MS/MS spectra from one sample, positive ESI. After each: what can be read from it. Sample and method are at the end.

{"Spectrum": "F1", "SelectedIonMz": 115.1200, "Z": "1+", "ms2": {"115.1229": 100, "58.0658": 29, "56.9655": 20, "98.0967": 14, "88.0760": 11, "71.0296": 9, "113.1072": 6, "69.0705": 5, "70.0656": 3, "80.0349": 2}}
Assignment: The ion is C6H15N2+. (p = 0.91). It comes off at 1.1 min.
Peak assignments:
115.1229: C6H15N2+ precursor
98.0967: C6H12N+ (NH3 lost)
70.0656: C4H8N+ (C2H7N lost)
69.0705: C5H9+ (CH6N2 lost)
58.0658: C3H8N+ (C3H7N lost)

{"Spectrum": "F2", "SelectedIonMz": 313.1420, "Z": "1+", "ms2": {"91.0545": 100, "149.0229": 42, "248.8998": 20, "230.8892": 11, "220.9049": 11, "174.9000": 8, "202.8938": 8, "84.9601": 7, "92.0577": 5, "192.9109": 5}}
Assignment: [M+H]+ of C19H20O4: Benzyl butyl phthalate, CCCCOC(=O)c1ccccc1C(=O)OCc1ccccc1, or an isomer much like it. Class: Benzene and substituted derivatives. (p = 0.98). It comes off at 1.1 min.
Possible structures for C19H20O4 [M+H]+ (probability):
Benzyl butyl phthalate, CCCCOC(=O)c1ccccc1C(=O)OCc1ccccc1 47%
something else 53%
Peak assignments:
149.0229: C8H5O3+
91.0545: C7H7+

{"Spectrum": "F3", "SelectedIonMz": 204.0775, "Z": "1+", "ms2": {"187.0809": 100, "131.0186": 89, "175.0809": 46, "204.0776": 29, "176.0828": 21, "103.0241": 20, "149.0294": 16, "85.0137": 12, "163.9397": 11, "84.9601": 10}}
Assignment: Unknown. It comes off at 1.1 min.

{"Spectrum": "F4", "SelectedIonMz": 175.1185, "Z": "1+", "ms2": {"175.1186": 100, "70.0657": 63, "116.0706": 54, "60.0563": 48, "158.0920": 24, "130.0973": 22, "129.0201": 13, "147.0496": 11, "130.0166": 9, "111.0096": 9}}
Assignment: Formula C6H14N4O2, ion [M+H]+. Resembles Arginine (N=C(N)NCCCC(N)C(=O)O) but not peak for peak; possibly an isomer. (Carboxylic acids and derivatives). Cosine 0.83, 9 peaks. It comes off at 1.2 min.
Peak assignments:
175.1186: C6H15N4O2+ precursor
158.0920: C6H12N3O2+ (NH3 lost)
130.0973: C5H12N3O+ (CH3NO lost)
116.0706: C5H10NO2+ (CH5N3 lost)
70.0657: C4H8N+

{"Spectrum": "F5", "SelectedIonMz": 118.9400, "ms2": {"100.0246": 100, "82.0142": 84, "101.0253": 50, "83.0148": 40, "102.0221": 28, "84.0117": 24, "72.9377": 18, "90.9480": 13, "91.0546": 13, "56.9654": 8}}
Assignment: No confident match or formula. It comes off at 1.2 min.

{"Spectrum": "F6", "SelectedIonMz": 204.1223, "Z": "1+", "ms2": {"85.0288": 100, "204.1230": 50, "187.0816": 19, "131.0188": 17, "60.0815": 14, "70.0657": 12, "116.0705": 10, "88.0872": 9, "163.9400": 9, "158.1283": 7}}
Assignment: The ion is C9H18NO4+. Class: Fatty Acyls. (p = 1.00). It comes off at 1.2 min.
Possible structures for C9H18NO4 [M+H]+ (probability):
Acetylcarnitine, CC(=O)OC(CC(=O)O)C[N+](C)(C)C 30%
something else 70%
Peak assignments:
204.1230: C9H18NO4+ precursor
116.0705: C5H10NO2+ (C4H8O2 lost)
85.0288: C4H5O2+
70.0657: C4H8N+
60.0815: C3H10N+

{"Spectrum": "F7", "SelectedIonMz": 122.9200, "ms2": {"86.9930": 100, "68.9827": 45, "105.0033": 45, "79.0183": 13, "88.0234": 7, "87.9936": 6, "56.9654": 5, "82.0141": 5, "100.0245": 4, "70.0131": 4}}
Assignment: No annotation. It comes off at 1.3 min.

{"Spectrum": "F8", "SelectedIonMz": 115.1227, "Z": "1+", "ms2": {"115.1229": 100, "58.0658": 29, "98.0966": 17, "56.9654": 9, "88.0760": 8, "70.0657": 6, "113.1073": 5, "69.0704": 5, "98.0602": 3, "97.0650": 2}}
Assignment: The ion is C6H15N2+. (p = 1.00). It comes off at 1.3 min.
Peak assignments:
115.1229: C6H15N2+ precursor
98.0966: C6H12N+ (NH3 lost)
70.0657: C4H8N+ (C2H7N lost)
69.0704: C5H9+ (CH6N2 lost)
58.0658: C3H8N+ (C3H7N lost)

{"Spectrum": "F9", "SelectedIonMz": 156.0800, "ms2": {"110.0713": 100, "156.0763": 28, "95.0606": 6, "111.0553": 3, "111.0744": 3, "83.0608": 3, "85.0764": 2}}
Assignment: Not annotated. It comes off at 1.3 min.

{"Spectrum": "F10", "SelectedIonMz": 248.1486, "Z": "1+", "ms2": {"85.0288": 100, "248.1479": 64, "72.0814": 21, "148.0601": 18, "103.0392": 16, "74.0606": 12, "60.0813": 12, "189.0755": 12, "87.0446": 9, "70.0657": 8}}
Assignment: Lipid: CAR 4:0;O (C11H21NO5, [M+H]+). It comes off at 1.3 min.
Peak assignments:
248.1479: C11H22NO5+ precursor
189.0755: C8H13O5+ (C3H9N lost)
148.0601: C5H10NO4+
103.0392: C4H7O3+
87.0446: C4H7O2+
85.0288: C4H5O2+
74.0606: C3H8NO+
72.0814: C4H10N+
70.0657: C4H8N+
60.0813: C3H10N+

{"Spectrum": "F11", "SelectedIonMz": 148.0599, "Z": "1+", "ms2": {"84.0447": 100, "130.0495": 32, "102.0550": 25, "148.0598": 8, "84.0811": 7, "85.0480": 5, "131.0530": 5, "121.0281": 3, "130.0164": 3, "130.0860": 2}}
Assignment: [M+H]+ of glutamic acid (C5H9NO4); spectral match. NC(CCC(=O)O)C(=O)O. Belongs to Carboxylic acids and derivatives. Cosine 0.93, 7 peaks. Co-elutes with F10, which gives this ion as a fragment: possibly formed in the source. It comes off at 1.4 min.
Peak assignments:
148.0598: C5H10NO4+ precursor
130.0495: C5H8NO3+ (H2O lost)
102.0550: C4H8NO2+ (CH2O2 lost)
84.0447: C4H6NO+ (CH2O2 + H2O lost)

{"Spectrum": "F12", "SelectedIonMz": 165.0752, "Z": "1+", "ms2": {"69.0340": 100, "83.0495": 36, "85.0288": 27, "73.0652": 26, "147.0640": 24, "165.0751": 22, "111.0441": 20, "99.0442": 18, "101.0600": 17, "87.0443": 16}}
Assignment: The ion is C6H13O5+. (p = 1.00). It comes off at 1.4 min.
Peak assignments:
165.0751: C6H13O5+ precursor
111.0441: C6H7O2+ (3 H2O lost)
101.0600: C5H9O2+ (CH2O2 + H2O lost)
99.0442: C5H7O2+ (CH6O3 lost)
87.0443: C4H7O2+ (C2H6O3 lost)
85.0288: C4H5O2+ (C2H8O3 lost)
83.0495: C5H7O+ (CH6O4 lost)
73.0652: C4H9O+ (C2H4O4 lost)
69.0340: C4H5O+ (C2H8O4 lost)

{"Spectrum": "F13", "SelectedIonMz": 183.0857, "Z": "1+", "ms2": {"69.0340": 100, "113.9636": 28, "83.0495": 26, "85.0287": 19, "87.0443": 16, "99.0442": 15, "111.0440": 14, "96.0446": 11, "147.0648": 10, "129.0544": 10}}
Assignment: Formula C6H14O6, ion [M+H]+. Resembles Mannitol (OCC(O)C(O)C(O)C(O)CO) but not peak for peak; possibly an isomer. It comes off at 1.4 min.
Peak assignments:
147.0648: C6H11O4+ (2 H2O lost)
129.0544: C6H9O3+ (3 H2O lost)
111.0440: C6H7O2+ (H8O4 lost)
99.0442: C5H7O2+ (CH8O4 lost)
87.0443: C4H7O2+ (C2H8O4 lost)
85.0287: C4H5O2+ (C2H10O4 lost)
83.0495: C5H7O+
69.0340: C4H5O+

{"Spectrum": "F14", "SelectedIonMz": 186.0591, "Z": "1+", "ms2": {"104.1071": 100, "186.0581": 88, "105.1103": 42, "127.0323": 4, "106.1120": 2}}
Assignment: Not annotated. It comes off at 1.5 min.

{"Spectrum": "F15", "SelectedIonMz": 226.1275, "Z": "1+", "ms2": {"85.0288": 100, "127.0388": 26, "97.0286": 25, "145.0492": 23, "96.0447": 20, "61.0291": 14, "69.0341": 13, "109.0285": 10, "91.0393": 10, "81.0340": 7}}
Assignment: The ion is C8H20NO6+. Class: Organooxygen compounds. (p = 1.00). It comes off at 1.6 min.
Peak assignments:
145.0492: C6H9O4+ (C2H11NO2 lost)
127.0388: C6H7O3+ (C2H13NO3 lost)
109.0285: C6H5O2+
97.0286: C5H5O2+
91.0393: C3H7O3+
85.0288: C4H5O2+
81.0340: C5H5O+
69.0341: C4H5O+
61.0291: C2H5O2+

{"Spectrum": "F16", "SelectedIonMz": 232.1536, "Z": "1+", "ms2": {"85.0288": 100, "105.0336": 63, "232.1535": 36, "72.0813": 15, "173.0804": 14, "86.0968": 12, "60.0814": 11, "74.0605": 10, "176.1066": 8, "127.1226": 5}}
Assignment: CAR 4:0, C11H21NO4, [M+H]+; acylcarnitine by its class-specific fragments. It comes off at 1.6 min.
Peak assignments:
232.1535: C11H22NO4+ precursor
173.0804: C8H13O4+ (C3H9N lost)
105.0336: C7H5O+
86.0968: C5H12N+
85.0288: C4H5O2+
74.0605: C3H8NO+
72.0813: C4H10N+
60.0814: C3H10N+

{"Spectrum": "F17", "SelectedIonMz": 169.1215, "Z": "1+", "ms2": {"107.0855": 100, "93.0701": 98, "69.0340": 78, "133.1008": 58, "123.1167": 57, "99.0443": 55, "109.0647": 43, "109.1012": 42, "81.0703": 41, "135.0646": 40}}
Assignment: The ion is C10H17O2+. (p = 1.00). It comes off at 1.6 min.
Peak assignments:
133.1008: C10H13+ (2 H2O lost)
123.1167: C9H15+ (CH2O2 lost)
109.1012: C8H13+ (C2H4O2 lost)
109.0647: C7H9O+ (C3H8O lost)
107.0855: C8H11+ (C2H6O2 lost)
99.0443: C5H7O2+ (C5H10 lost)
93.0701: C7H9+ (C3H8O2 lost)
81.0703: C6H9+ (C4H8O2 lost)
69.0340: C4H5O+

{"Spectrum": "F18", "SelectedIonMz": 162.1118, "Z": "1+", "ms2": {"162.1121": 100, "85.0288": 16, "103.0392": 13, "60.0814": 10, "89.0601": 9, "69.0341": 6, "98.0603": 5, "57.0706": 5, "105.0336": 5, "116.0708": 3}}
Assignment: The ion is C7H16NO3+. (p = 1.00). It comes off at 1.7 min.
Peak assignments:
162.1121: C7H16NO3+ precursor
116.0708: C5H10NO2+ (C2H6O lost)
103.0392: C4H7O3+ (C3H9N lost)
98.0603: C5H8NO+ (C2H8O2 lost)
89.0601: C4H9O2+ (C3H7NO lost)
85.0288: C4H5O2+ (C3H11NO lost)
69.0341: C4H5O+ (C3H11NO2 lost)
60.0814: C3H10N+
57.0706: C4H9+

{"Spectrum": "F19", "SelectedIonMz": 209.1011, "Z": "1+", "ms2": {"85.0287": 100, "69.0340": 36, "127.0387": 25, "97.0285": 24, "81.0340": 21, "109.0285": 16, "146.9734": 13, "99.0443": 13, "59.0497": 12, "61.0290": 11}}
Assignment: Ion C8H17O6+, likely [M+H]+ of C8H16O6; structure open. Class: Organooxygen compounds. (p = 0.94). It comes off at 1.8 min.
Possible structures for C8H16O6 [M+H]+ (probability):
Eleutheroside C, CCOC1OC(CO)C(O)C(O)C1O 35%
something else 65%
Peak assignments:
127.0387: C6H7O3+ (C2H10O3 lost)
109.0285: C6H5O2+
99.0443: C5H7O2+
97.0285: C5H5O2+
85.0287: C4H5O2+
81.0340: C5H5O+
69.0340: C4H5O+
61.0290: C2H5O2+
59.0497: C3H7O+

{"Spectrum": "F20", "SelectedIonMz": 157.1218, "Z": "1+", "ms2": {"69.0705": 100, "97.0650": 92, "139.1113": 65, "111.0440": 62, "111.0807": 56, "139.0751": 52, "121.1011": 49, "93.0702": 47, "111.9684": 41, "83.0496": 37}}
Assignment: Ion C9H17O2+, likely [M+H]+ of C9H16O2; structure open. (p = 0.95). It comes off at 1.9 min.
Possible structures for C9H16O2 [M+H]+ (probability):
Delta-nonalactone, CCCCC1CCCC(=O)O1 11%
Hept-trans-2-en-1-yl acetate, CCCCC=CCOC(C)=O 7%
Allyl hexanoate, C=CCOC(=O)CCCCC 7%
hex-2-en-1-yl propanoate, CCCC=CCOC(=O)CC 4%
something else 71%
Peak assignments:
139.1113: C9H15O+ (H2O lost)
121.1011: C9H13+ (2 H2O lost)
111.0807: C7H11O+ (C2H6O lost)
97.0650: C6H9O+ (C3H8O lost)
93.0702: C7H9+ (C2H8O2 lost)
83.0496: C5H7O+ (C4H10O lost)
69.0705: C5H9+ (C4H8O2 lost)

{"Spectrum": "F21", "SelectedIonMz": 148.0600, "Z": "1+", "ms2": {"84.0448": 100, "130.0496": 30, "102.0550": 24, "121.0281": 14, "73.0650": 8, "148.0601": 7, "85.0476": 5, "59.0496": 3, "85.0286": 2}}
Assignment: glutamic acid, C5H9NO4, [M+H]+, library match (level 2). SMILES NC(CCC(=O)O)C(=O)O. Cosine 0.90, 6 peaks. It comes off at 1.9 min.
Peak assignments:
148.0601: C5H10NO4+ precursor
130.0496: C5H8NO3+ (H2O lost)
102.0550: C4H8NO2+ (CH2O2 lost)
85.0286: C4H5O2+ (CH5NO2 lost)
84.0448: C4H6NO+ (CH2O2 + H2O lost)

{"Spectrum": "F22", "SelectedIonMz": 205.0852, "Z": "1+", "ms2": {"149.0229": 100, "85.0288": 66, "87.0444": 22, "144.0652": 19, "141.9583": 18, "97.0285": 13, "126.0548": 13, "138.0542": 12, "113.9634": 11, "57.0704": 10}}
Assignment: The ion is C12H13O3+. (p = 0.96). It comes off at 1.9 min.
Possible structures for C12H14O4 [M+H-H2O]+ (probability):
Monobutyl phthalate, CCCCOC(=O)c1ccccc1C(=O)O 26%
Diethyl phthalate, CCOC(=O)c1ccccc1C(=O)OCC 6%
something else 68%
Peak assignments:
149.0229: C8H5O3+ (C4H8 lost)
97.0285: C5H5O2+
87.0444: C4H7O2+
85.0288: C4H5O2+
57.0704: C4H9+

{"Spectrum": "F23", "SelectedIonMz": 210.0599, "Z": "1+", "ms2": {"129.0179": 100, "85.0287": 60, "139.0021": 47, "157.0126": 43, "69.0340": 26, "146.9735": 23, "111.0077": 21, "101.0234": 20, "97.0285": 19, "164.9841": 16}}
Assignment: Ion C6H12NO7+, likely [M+NH4]+ of C6H8O7; structure open. (p = 0.98). It comes off at 1.9 min.
Possible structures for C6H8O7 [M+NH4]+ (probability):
Citric acid, O=C(O)CC(O)(CC(=O)O)C(=O)O 49%
2-(dioxiran-3-ylmethyl)-2-hydroxybutanedioic acid, O=C(O)CC(O)(CC1OO1)C(=O)O 5%
4,5-dehydro-glucuronic acid, O=C(O)C1=C(O)C(O)C(O)C(O)O1 3%
Glucaro-1,4-lactone, O=C1OC(C(O)C(=O)O)C(O)C1O 3%
something else 40%
Peak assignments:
157.0126: C6H5O5+ (2 H2O + NH3 lost)
129.0179: C5H5O4+ (CH7NO3 lost)
111.0077: C5H3O3+ (CH9NO4 lost)
101.0234: C4H5O3+
97.0285: C5H5O2+
85.0287: C4H5O2+
69.0340: C4H5O+

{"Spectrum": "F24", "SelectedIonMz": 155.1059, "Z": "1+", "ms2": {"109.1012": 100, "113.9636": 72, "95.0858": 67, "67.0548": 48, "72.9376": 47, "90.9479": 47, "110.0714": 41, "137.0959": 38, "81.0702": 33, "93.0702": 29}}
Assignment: The ion is C9H15O2+. (p = 1.00). It comes off at 1.9 min.
Peak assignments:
137.0959: C9H13O+ (H2O lost)
109.1012: C8H13+ (CH2O2 lost)
95.0858: C7H11+ (C2H4O2 lost)
93.0702: C7H9+ (C2H6O2 lost)
81.0702: C6H9+ (C3H6O2 lost)
67.0548: C5H7+ (C4H8O2 lost)

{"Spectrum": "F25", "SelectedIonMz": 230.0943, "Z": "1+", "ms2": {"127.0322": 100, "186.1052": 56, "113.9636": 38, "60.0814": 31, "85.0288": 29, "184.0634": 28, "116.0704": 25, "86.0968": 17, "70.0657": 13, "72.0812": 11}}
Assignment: The ion is C9H16N3O2S+. Class: Carboxylic acids and derivatives. (p = 1.00). It comes off at 2.0 min.
Peak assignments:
186.1052: C8H16N3S+ (CO2 lost)
127.0322: C5H7N2S+
116.0704: C5H10NO2+
113.9636: C3NO2S+
86.0968: C5H12N+
85.0288: C4H5O2+
72.0812: C4H10N+
70.0657: C4H8N+
60.0814: C3H10N+

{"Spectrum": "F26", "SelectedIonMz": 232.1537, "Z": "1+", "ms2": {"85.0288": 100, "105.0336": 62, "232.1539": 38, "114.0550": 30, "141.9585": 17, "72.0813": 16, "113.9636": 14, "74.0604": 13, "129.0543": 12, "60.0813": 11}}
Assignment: Level 3: CAR 4:0 | C11H21NO4 | [M+H]+. It comes off at 2.0 min.
Peak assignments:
232.1539: C11H22NO4+ precursor
129.0543: C6H9O3+
114.0550: C5H8NO2+
105.0336: C7H5O+
85.0288: C4H5O2+
74.0604: C3H8NO+
72.0813: C4H10N+
60.0813: C3H10N+

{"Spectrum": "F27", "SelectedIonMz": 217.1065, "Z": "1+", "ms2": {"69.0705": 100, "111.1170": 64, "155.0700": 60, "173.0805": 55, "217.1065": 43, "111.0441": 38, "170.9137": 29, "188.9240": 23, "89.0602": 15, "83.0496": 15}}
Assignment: Ion C10H17O5+, likely [M+H]+ of C10H16O5; structure open. (p = 0.86). It comes off at 2.0 min.
Possible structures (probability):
Lactone G (AA-DEG), O=C1CCCCC(=O)OCCOCCO1 as [M+H]+ 30%
bis(2-hydroxyethyl) hexanedioate, O=C(CCCCC(=O)OCCO)OCCO as [M+H-H2O]+ 10%
6-[2-(2-hydroxyethoxy)ethoxy]-6-oxohexanoic acid, O=C(O)CCCCC(=O)OCCOCCO as [M+H-H2O]+ 3%
something else 57%
Peak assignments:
217.1065: C10H17O5+ precursor
173.0805: C8H13O4+ (C2H4O lost)
155.0700: C8H11O3+ (C2H6O2 lost)
111.1170: C8H15+
111.0441: C6H7O2+
89.0602: C4H9O2+
83.0496: C5H7O+
69.0705: C5H9+

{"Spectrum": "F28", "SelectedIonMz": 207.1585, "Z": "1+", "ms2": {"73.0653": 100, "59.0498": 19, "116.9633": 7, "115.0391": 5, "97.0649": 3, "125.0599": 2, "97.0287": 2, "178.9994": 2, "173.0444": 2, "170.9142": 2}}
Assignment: Ion C10H23O4+, likely [M+H]+ of C10H22O4; structure open. Class: Organooxygen compounds. (p = 0.96). It comes off at 2.1 min.
Possible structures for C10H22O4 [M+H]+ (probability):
COCC(C)OCC(C)OCC(C)O 44%
2-[2-(2-methoxypropoxy)propoxy]propan-1-ol, COC(C)COC(C)COC(C)CO 4%
something else 52%
Peak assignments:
73.0653: C4H9O+
59.0498: C3H7O+

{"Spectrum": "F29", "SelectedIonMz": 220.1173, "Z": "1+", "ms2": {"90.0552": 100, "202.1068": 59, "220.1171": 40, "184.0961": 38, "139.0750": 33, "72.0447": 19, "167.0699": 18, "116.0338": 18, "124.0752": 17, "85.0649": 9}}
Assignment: The ion is C9H18NO5+. (p = 1.00). It comes off at 2.3 min.
Peak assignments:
220.1171: C9H18NO5+ precursor
202.1068: C9H16NO4+ (H2O lost)
184.0961: C9H14NO3+ (2 H2O lost)
167.0699: C9H11O3+ (2 H2O + NH3 lost)
139.0750: C8H11O2+ (CH7NO3 lost)
124.0752: C7H10NO+ (C2H8O4 lost)
116.0338: C4H6NO3+
90.0552: C3H8NO2+
85.0649: C5H9O+
72.0447: C3H6NO+

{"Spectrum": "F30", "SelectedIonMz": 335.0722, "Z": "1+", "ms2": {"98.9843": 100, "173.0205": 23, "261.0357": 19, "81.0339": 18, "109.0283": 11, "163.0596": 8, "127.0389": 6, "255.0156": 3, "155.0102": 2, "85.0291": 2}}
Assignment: Ion C9H20O11P+, likely [M+H]+ of C9H19O11P; structure open. (p = 0.99). It comes off at 2.3 min.
Possible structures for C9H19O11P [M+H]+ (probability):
Glycerylphosphoinositol, O=P(O)(OCC(O)CO)OC1C(O)C(O)C(O)C(O)C1O 39%
O=P(O)(OCC(O)CO)OC1OC(CO)C(O)C(O)C1O 4%
O=P(O)(OC(CO)CO)OC1C(O)C(O)C(O)C(O)C1O (in silico) 3%
something else 54%
Peak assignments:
261.0357: C6H14O9P+ (C3H6O2 lost)
173.0205: C3H10O6P+
163.0596: C6H11O5+
127.0389: C6H7O3+
109.0283: C6H5O2+
98.9843: H4O4P+
81.0339: C5H5O+

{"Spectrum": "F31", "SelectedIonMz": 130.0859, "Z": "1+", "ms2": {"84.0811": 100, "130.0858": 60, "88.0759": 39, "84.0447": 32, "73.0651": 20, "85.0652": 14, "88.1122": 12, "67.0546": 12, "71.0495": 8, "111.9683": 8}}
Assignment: Ion C6H12NO2+, likely [M+H]+ of C6H11NO2; structure open. (p = 0.81). It comes off at 2.4 min.
Possible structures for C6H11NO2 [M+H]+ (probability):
2-iminohexanoic acid, CCCCC(=N)C(=O)O 6%
vigabatrin, C=CC(N)CCC(=O)O 6%
2-imino-3-methylpentanoic acid, CCC(C)C(=N)C(=O)O 5%
something else 83%
Peak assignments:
130.0858: C6H12NO2+ precursor
88.0759: C4H10NO+ (C2H2O lost)
85.0652: C5H9O+ (CH3NO lost)
84.0811: C5H10N+ (CH2O2 lost)
84.0447: C4H6NO+ (C2H6O lost)
73.0651: C4H9O+ (C2H3NO lost)
71.0495: C4H7O+ (C2H5NO lost)
67.0546: C5H7+ (CH5NO2 lost)

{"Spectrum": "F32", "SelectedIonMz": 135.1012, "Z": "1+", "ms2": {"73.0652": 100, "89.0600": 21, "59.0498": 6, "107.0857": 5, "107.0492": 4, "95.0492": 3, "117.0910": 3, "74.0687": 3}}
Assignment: The ion is C6H15O3+. (p = 1.00). It comes off at 2.5 min.
Peak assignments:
89.0600: C4H9O2+ (C2H6O lost)
73.0652: C4H9O+ (C2H6O2 lost)
59.0498: C3H7O+ (C3H8O2 lost)

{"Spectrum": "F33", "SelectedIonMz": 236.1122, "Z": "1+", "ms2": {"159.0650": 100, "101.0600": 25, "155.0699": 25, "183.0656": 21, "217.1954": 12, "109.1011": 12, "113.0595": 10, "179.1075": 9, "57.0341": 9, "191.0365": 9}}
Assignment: The ion is C9H18NO6+. (p = 0.98). It comes off at 2.5 min.
Possible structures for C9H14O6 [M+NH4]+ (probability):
triacetin, CC(=O)OCC(COC(C)=O)OC(C)=O 29%
something else 71%
Peak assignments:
183.0656: C9H11O4+ (2 H2O + NH3 lost)
159.0650: C7H11O4+ (C2H7NO2 lost)
155.0699: C8H11O3+ (CH7NO3 lost)
113.0595: C6H9O2+
109.1011: C8H13+
101.0600: C5H9O2+
57.0341: C3H5O+

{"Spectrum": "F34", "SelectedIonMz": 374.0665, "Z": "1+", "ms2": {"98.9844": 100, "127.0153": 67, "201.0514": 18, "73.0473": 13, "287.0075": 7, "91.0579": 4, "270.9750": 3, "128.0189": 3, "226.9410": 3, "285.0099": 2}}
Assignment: Not annotated. It comes off at 2.6 min.

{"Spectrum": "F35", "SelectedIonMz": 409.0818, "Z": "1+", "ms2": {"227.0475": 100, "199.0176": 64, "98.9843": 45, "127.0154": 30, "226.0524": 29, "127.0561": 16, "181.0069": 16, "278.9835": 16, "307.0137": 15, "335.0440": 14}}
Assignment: No confident match or formula. It comes off at 2.6 min.

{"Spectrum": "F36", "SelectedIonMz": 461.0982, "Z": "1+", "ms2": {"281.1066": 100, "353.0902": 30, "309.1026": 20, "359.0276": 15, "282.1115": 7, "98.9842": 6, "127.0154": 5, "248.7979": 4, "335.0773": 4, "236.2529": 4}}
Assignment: Not annotated. It comes off at 2.9 min.

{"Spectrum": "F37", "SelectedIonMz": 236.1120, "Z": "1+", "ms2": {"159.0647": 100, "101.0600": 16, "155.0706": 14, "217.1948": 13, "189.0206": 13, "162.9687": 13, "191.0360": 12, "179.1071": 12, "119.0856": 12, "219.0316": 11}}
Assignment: The ion is C9H18NO6+. (p = 0.97). It comes off at 2.9 min.
Possible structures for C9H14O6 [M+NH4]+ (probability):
triacetin, CC(=O)OCC(COC(C)=O)OC(C)=O 39%
dimethyl 3-acetyloxypentanedioate, COC(=O)CC(CC(=O)OC)OC(C)=O 4%
something else 57%
Peak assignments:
159.0647: C7H11O4+ (C2H7NO2 lost)
155.0706: C8H11O3+ (CH7NO3 lost)
101.0600: C5H9O2+

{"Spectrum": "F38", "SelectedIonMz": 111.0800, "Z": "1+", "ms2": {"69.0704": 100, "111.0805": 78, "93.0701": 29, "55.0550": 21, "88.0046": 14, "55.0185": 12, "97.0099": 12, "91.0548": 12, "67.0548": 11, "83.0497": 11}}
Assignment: The ion is C7H11O+. (p = 0.99). It comes off at 3.5 min.
Peak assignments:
111.0805: C7H11O+ precursor
93.0701: C7H9+ (H2O lost)
83.0497: C5H7O+ (C2H4 lost)
69.0704: C5H9+ (C2H2O lost)
67.0548: C5H7+ (C2H4O lost)
55.0550: C4H7+ (C3H4O lost)
55.0185: C3H3O+ (C4H8 lost)

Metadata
The study covers: Bacteria, Fungi
Acquired on: Q Exactive Plus
Run details: material: building material coupon swab; setting: high humidity chamber (94% relative humidity)
Title: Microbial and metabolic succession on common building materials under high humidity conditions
